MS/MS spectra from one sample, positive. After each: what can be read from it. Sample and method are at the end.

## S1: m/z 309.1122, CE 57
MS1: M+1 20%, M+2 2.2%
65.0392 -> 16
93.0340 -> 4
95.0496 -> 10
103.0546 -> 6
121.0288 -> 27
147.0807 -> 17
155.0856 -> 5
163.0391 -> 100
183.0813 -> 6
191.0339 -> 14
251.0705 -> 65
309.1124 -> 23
Composition C19H17O4+; not identified further. Confidence 1.00. Retention 0.5 min.
Peaks:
- m/z 65.0392 C5H5+
- m/z 93.0340 C6H5O+
- m/z 95.0496 C6H7O+
- m/z 103.0546 C8H7+
- m/z 121.0288 C7H5O2+
- m/z 147.0807 C10H11O+
- m/z 155.0856 C12H11+
- m/z 163.0391 C9H7O3+
- m/z 183.0813 C13H11O+
- m/z 191.0339 C10H7O4+
- m/z 251.0705 C16H11O3+ (C3H6O lost)
- m/z 309.1124 precursor

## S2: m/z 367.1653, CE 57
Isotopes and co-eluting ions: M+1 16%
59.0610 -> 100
Unassigned. Retention 0.4 min.

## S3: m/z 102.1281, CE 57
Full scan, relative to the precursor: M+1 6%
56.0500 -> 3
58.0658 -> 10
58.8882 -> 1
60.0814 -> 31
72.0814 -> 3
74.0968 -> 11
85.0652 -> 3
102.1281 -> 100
Composition C6H16N+; not identified further. Class: Organonitrogen compounds. Confidence 0.99. Retention 0.4 min.
Peaks:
- m/z 58.0658 C3H8N+ (C3H8 lost)
- m/z 60.0814 C3H10N+ (C3H6 lost)
- m/z 72.0814 C4H10N+ (C2H6 lost)
- m/z 74.0968 C4H12N+ (C2H4 lost)
- m/z 102.1281 precursor

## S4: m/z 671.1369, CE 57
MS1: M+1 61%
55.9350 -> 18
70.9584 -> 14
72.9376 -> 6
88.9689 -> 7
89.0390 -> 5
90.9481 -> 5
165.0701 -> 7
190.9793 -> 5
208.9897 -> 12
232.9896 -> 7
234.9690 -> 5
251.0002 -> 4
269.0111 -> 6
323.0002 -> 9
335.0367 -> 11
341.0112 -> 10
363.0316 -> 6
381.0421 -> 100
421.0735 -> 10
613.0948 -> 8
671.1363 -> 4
Not annotated. Retention 0.4 min.

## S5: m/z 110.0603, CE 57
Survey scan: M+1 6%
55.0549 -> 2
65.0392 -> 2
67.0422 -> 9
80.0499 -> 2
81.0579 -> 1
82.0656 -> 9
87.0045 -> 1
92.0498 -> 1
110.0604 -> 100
Composition C6H8NO+; not identified further. Class: Pyridines and derivatives. Possibly formed in the source. Confidence 1.00. Retention 0.5 min.
Peaks:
- m/z 55.0549 C4H7+ (C2HNO lost)
- m/z 65.0392 C5H5+ (CH3NO lost)
- m/z 80.0499 C5H6N+ (CH2O lost)
- m/z 82.0656 C5H8N+ (CO lost)
- m/z 92.0498 C6H6N+ (H2O lost)
- m/z 110.0604 precursor

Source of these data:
Acquired on: Thermo Q Exactive HF hybrid Orbitrap
Medium: Brain Heart Infusion
Dose: 20 µM
Run type: medium control
Treatment: Warfarinsodium
Material: bacterial growth medium
Title: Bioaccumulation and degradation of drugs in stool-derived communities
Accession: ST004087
